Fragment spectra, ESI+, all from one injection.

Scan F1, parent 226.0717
41.0383 3
52.0299 4
53.0381 34 C4H5+
55.0173 37 C3H3O+
56.0485 10 C3H6N+
69.0573 2
70.0635 2
81.0330 100 C5H5O+
82.0369 3
84.0430 3
84.0815 3
91.0181 7
107.0126 18
109.0279 93 C6H5O2+
109.9529 1
120.9530 6
123.0630 5
137.0230 44 C7H5O3+ (C3H7NO2 lost)
137.1684 2
Assignment: Likely formula C10H11NO5 ([M+H]+, ion C10H12NO5+). Estimated probability 0.95. Retention time: 1.7 min.
Chance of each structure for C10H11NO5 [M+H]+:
3-[(2,3-dihydroxybenzoyl)amino]propanoic acid, O=C(O)CCNC(=O)c1cccc(O)c1O: 13%
other: 87%

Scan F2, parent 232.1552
41.0384 2 C3H5+
43.0188 4 C2H3O+
43.0534 35 C3H7+
55.0537 11
58.0601 4
58.9937 8
60.0802 15 C3H10N+
69.0342 4
72.0795 21
73.0834 5
84.0434 3
84.0806 3 C5H10N+
85.0284 100 C4H5O2+
140.0340 3
184.8789 5
Assignment: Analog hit: CAR 5:0 | [M+H]+ | delta -14.0157 | -CH2. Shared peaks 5, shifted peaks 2. That gives C11H21NO4 ([M+H]+). Probably one CH2 fewer (demethylated form or lower homolog); the site is not known. The formula is firmer than the structure. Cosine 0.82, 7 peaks. Retention time: 1.8 min.

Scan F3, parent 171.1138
41.0374 12 C3H5+
44.0482 89 C2H6N+
53.0384 28 C4H5+
53.9385 37
55.0538 100 C4H7+
56.0119 2
56.0498 49 C3H6N+
57.0560 34
69.0339 48 C4H5O+
70.0281 26 C3H4NO+
72.0443 17 C3H6NO+ (C5H9NO lost)
72.0798 64 C4H10N+ (C4H5NO2 lost)
73.0390 20 C2H5N2O+ (C6H10O lost)
82.9795 16
84.0803 36 C5H10N+ (C3H5NO2 lost)
85.0388 11 C3H5N2O+ (C5H10O lost)
96.0815 12 C6H10N+ (C2H5NO2 lost)
109.0992 4
113.0331 21 C4H5N2O2+ (C4H10 lost)
115.0516 14
169.0756 12
Assignment: Likely formula C8H14N2O2 ([M+H]+, ion C8H15N2O2+). Likely class: Carboxylic acids and derivatives. Estimated probability 0.97. Retention time: 1.8 min.
Chance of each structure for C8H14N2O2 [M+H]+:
2-methyl-5-propan-2-yl-2,5-dihydropyrazine-3,6-diol, CC1N=C(O)C(C(C)C)N=C1O: 27%
other: 73%

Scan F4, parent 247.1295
44.0490 16 C2H6N+
46.0283 14 CH4NO+
60.0441 4 C2H6NO+
69.0433 5 C3H5N2+
69.0687 1
70.0286 18 C3H4NO+
74.0233 19 C2H4NO2+
86.0963 100 C5H12N+
88.0396 2
93.0690 4
97.0652 2
100.0753 4 C5H10NO+
110.0211 4
112.1127 4
124.0397 2
125.0348 2
132.1010 39 C6H14NO2+
137.0590 5 C8H9O2+
137.0786 4
166.0835 2
181.0594 4
181.8088 2
201.0346 4
201.1029 1
201.1232 5 C9H17N2O3+ (CH2O2 lost)
205.0490 1
211.0600 2
221.0006 5
227.1004 3
235.0128 4
Assignment: Likely formula C10H18N2O5 ([M+H]+, ion C10H19N2O5+). Estimated probability 0.96. Retention time: 1.8 min.
Chance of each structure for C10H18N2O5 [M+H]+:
beta-Aspartylleucine, CC(C)CC(NC(=O)CC(N)C(=O)O)C(=O)O: 50%
other: 50%

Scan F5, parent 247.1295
41.0377 18 C3H5+
42.0334 29 C2H4N+
43.0170 32 C2H3O+
44.0493 33 C2H6N+
45.0438 5
46.0280 25 CH4NO+
55.0173 7 C3H3O+
55.0533 6 C4H7+
61.0092 5
65.0373 17 C5H5+
69.0691 8 C5H9+
70.0279 20 C3H4NO+
72.0796 25 C4H10N+
74.0231 100 C2H4NO2+
74.0562 1
84.0435 11 C4H6NO+
86.0965 17 C5H12N+
93.0622 3
96.9947 14
107.0247 6 C5H3N2O+
110.0240 8 C5H4NO2+
111.0275 11 C2H7O5+
111.0536 7
124.0397 3
130.0654 13 C9H8N+
138.0199 4
Assignment: Likely formula C10H18N2O5 ([M+H]+, ion C10H19N2O5+). Estimated probability 0.99. Retention time: 1.8 min.

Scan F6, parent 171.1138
44.0489 14 C2H6N+
55.0532 1
72.0443 8 C3H6NO+ (C5H9NO lost)
72.0588 1
72.0802 100 C4H10N+ (C4H5NO2 lost)
83.0484 5 C5H7O+ (C3H8N2O lost)
94.9656 4
98.0963 47 C6H12N+ (C2H3NO2 lost)
99.9430 4
100.0766 6
112.0757 2
115.0442 5
122.9565 1
126.0915 30 C7H12NO+ (CH3NO lost)
129.1021 12 C6H13N2O+ (C2H2O lost)
129.9516 5
143.0180 2
143.0711 5
143.1174 27 C7H15N2O+ (CO lost)
152.9820 1
171.1132 63 C8H15N2O2+ (precursor)
Assignment: The ion is C8H15N2O2+. Likely class: Carboxylic acids and derivatives. Estimated probability 1.00. Retention time: 1.8 min.

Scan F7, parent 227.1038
41.0384 1
56.0488 8 C3H6N+
69.0689 1
70.0646 100 C4H8N+ pyrrolinium (proline/pyrrolidine immonium)
82.0357 2
84.0438 94 C4H6NO+ (*C1CCC(=O)N1)
90.0534 1
94.9975 2
97.9914 1
116.0701 89 C5H10NO2+
116.1237 1
125.0700 3 C6H9N2O+
137.0235 8
138.0279 8
181.0968 19 C9H13N2O2+ (CH2O2 lost)
199.1185 1
209.0538 1
209.0926 5 C10H13N2O3+ (H2O lost)
227.1013 2 C10H15N2O4+ (precursor)
Assignment: PyroGlu-Pro, C10H14N2O4, [M+H]+, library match (level 2). SMILES O=C1CCC(C(=O)N2CCCC2C(=O)O)N1. (Organic acids and derivatives > Carboxylic acids and derivatives). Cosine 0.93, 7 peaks. Retention time: 1.7 min.

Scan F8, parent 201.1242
44.0483 1
60.0440 46 C2H6NO+
86.0963 86 C5H12N+
87.0548 22 C3H7N2O+
87.0809 1
96.0442 2
97.9682 9
112.0172 1
114.0903 15 C6H12NO+ (C3H5NO2 lost)
115.0488 6 C4H7N2O2+ (C5H10O lost)
125.0734 3
125.1068 1
126.0912 6 C7H12NO+ (C2H5NO2 lost)
128.1065 14 C7H14NO+ (C2H3NO2 lost)
141.1028 7 C7H13N2O+ (C2H4O2 lost)
141.9581 2
153.1014 26 C8H13N2O+ (CH4O2 lost)
155.0326 12
155.0784 9
155.1214 1
166.0856 3
169.0459 7
173.0712 4
173.1275 40 C8H17N2O2+ (CO lost)
174.1238 8
182.9172 4
183.1114 6 C9H15N2O2+ (H2O lost)
201.1236 100 C9H17N2O3+ (precursor)
Assignment: Likely formula C9H16N2O3 ([M+H]+, ion C9H17N2O3+). Likely class: Carboxylic acids and derivatives. Estimated probability 0.87. Retention time: 1.8 min.
Chance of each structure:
CC(C)CC1N=C(O)C(CO)N=C1O as [M+H]+: 30%
Cyclo-(Ile-Ser), CCC(C)C1NC(=O)C(CO)NC1=O as [M+H]+: 14%
Serylleucine, CC(C)CC(NC(=O)C(N)CO)C(=O)O as [M+H-H2O]+: 5%
other: 51%

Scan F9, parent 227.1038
41.0379 22 C3H5+
43.0532 2
56.0484 25 C3H6N+
68.0494 2
70.0645 100 C4H8N+
81.0330 5 C5H5O+
82.0360 1
84.0440 58 C4H6NO+
107.0123 1
125.0703 8 C6H9N2O+
181.0971 3
Assignment: Likely formula C10H14N2O4 ([M+H]+, ion C10H15N2O4+). Likely class: Carboxylic acids and derivatives. Estimated probability 0.94. Retention time: 1.7 min.
Chance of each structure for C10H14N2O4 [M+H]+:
Cyclo(Pro-Glu), O=C(O)CCC1NC(=O)C2CCCN2C1=O: 42%
other: 58%

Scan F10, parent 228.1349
42.0338 2
57.0690 1
70.0643 9 C4H8N+
73.0391 8 C2H5N2O+
74.9896 3
84.0434 8 C4H6NO+
84.0819 2
85.0389 55 C3H5N2O+
85.0826 2
86.0609 2
86.0953 2
111.0449 2
112.0516 2
113.0336 40 C4H5N2O2+
113.1069 57 C6H13N2+
116.0697 4 C5H10NO2+
136.0178 1
138.9631 1
139.0257 3
141.1023 100 C7H13N2O+ (C3H5NO2 lost)
166.0850 1
169.0970 53 C8H13N2O2+ (C2H5NO lost)
169.1223 1
182.1017 2
211.1068 12 C10H15N2O3+ (NH3 lost)
Assignment: Likely formula C10H17N3O3 ([M+H]+, ion C10H18N3O3+). Estimated probability 0.86. Retention time: 1.8 min.
Chance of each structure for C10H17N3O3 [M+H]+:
Cordycedipeptide A, CCC(C)C1NC(=O)C(CC(N)=O)NC1=O: 39%
CC(C)CC1NC(=O)C(CC(N)=O)NC1=O: 20%
other: 41%

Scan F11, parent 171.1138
41.0378 8 C3H5+
44.0106 3
44.0489 100 C2H6N+
44.9619 2
53.0381 5 C4H5+
53.9383 10
55.0536 48 C4H7+
56.0479 7
57.0568 22
60.9859 11
72.0797 38 C4H10N+ (C4H5NO2 lost)
84.0802 4
85.0412 7
88.0764 4
104.9523 3
Assignment: Likely formula C8H14N2O2 ([M+H]+, ion C8H15N2O2+). Estimated probability 0.97. Retention time: 1.8 min.
Chance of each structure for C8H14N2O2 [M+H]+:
2-methyl-5-propan-2-yl-2,5-dihydropyrazine-3,6-diol, CC1N=C(O)C(C(C)C)N=C1O: 27%
other: 73%

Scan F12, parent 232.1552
60.0799 13 C3H10N+
71.0479 3 C4H7O+
85.0282 60 C4H5O2+
86.0962 2
87.0993 1
119.0486 1
120.0295 2
144.1023 4 C7H14NO2+ (C4H8O2 lost)
155.0697 2
173.0808 26 C8H13O4+ (C3H9N lost)
210.1005 1
232.1539 100 C11H22NO4+ (precursor)
Assignment: The ion is C11H22NO4+. Likely class: Fatty Acyls. Estimated probability 1.00. Retention time: 1.8 min.

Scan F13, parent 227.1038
41.0382 21 C3H5+
42.0321 3
55.0174 4
56.0492 35 C3H6N+
64.0262 3
70.0648 100 C4H8N+
72.9365 3
82.0635 5
84.0441 88 C4H6NO+
84.0783 1
94.0350 1
95.0596 3
96.0331 4
138.0270 4
209.8720 3
Assignment: Likely formula C10H14N2O4 ([M+H]+, ion C10H15N2O4+). Likely class: Carboxylic acids and derivatives. Estimated probability 0.93. Retention time: 1.8 min.
Chance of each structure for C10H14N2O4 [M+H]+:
Cyclo(Pro-Glu), O=C(O)CCC1NC(=O)C2CCCN2C1=O: 42%
other: 58%

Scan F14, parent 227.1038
41.0382 16 C3H5+
55.0171 2
56.0488 24 C3H6N+
69.0343 1
70.0644 100 C4H8N+
70.9802 2
84.0437 61 C4H6NO+
116.0699 3
181.0983 2
Assignment: Likely formula C10H14N2O4 ([M+H]+, ion C10H15N2O4+). Likely class: Carboxylic acids and derivatives. Estimated probability 0.94. Retention time: 1.8 min.
Chance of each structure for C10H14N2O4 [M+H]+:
Cyclo(Pro-Glu), O=C(O)CCC1NC(=O)C2CCCN2C1=O: 42%
other: 58%

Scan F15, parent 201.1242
41.0383 53 C3H5+
42.0336 7 C2H4N+
43.0532 50 C3H7+
43.9119 2
44.0490 99 C2H6N+
53.0375 2
54.0323 11
56.0484 18 C3H6N+
56.9646 19
57.0433 10
57.0716 6
60.0440 100 C2H6NO+
67.0629 2
70.0256 4
72.0443 6 C3H6NO+
77.0377 16 C6H5+
78.0336 8 C5H4N+
81.0699 39 C6H9+
84.0812 12 C5H10N+
85.0485 2
86.0966 46 C5H12N+
96.0431 16 C5H6NO+
97.0414 2
99.0674 5
111.0551 24 C5H7N2O+ (C4H10O2 lost)
112.0209 7
112.0613 18
123.0563 2
155.0790 8
Assignment: The ion is C9H17N2O3+. Possibly formed in the source. Estimated probability 0.99. Retention time: 1.7 min.

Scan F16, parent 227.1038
43.0533 1
56.0479 2
70.0643 83 C4H8N+ pyrrolinium (proline/pyrrolidine immonium)
84.0438 100 C4H6NO+ (*C1CCC(=O)N1)
116.0699 78 C5H10NO2+
125.0700 1 C6H9N2O+
137.0226 1
138.0265 8
181.0966 6 C9H13N2O2+ (CH2O2 lost)
209.0918 2 C10H13N2O3+ (H2O lost)
Assignment: [M+H]+, C10H14N2O4, C(=O)(O)C1CCCN1C(=O)C1CCC(=O)N1, PyroGlu-Pro [level 2]. Belongs to Organic acids and derivatives / Carboxylic acids and derivatives. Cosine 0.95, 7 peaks. Retention time: 1.8 min.

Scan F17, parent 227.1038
43.0530 2
70.0644 23 C4H8N+ pyrrolinium (proline/pyrrolidine immonium)
84.0436 16 C4H6NO+ (*C1CCC(=O)N1)
86.0963 2 C5H12N+
116.0702 100 C5H10NO2+
137.0225 2
153.1027 1
155.0698 1
170.1166 2
181.0971 17 C9H13N2O2+ (CH2O2 lost)
185.9614 1
209.0597 1
209.0924 15 C10H13N2O3+ (H2O lost)
209.8696 2
211.1088 4
227.1023 35 C10H15N2O4+ (precursor)
Assignment: [M+H]+ of PyroGlu-Pro (C10H14N2O4); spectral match. O=C1CCC(C(=O)N2CCCC2C(=O)O)N1. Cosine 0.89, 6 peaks. Retention time: 1.8 min.

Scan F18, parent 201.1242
41.0384 1
42.0330 3
44.0487 24 C2H6N+
55.0175 5 C3H3O+
57.0716 1
60.0440 66 C2H6NO+
68.0491 2
70.0285 1
70.0653 2
71.0599 5 C3H7N2+
72.0443 14 C3H6NO+
74.0211 2
84.0794 3
86.0962 100 C5H12N+
87.0545 10 C3H7N2O+
88.0408 1
96.0672 7
99.0539 5 C4H7N2O+
100.1125 4
101.0791 2
106.0273 3
110.0942 2
111.0550 5 C5H7N2O+ (C4H10O2 lost)
113.1068 2
114.0904 12 C6H12NO+ (C3H5NO2 lost)
123.0439 2
125.1057 2
126.0915 2
128.1069 17 C7H14NO+ (C2H3NO2 lost)
134.0293 2
138.0892 5
141.0986 2
153.1005 13
156.1012 11 C8H14NO2+ (CH3NO lost)
173.1298 3
201.1228 1 C9H17N2O3+ (precursor)
Assignment: The ion is C9H17N2O3+. Possibly formed in the source. Estimated probability 1.00. Retention time: 1.7 min.

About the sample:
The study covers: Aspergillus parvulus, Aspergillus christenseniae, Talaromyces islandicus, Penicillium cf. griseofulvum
Acquired on: 6545 Q-TOF LC/MS
Dataset: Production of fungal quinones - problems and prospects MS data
Keywords: Penicillium, quinones, toluquinone, terreic acid, anthraquinones
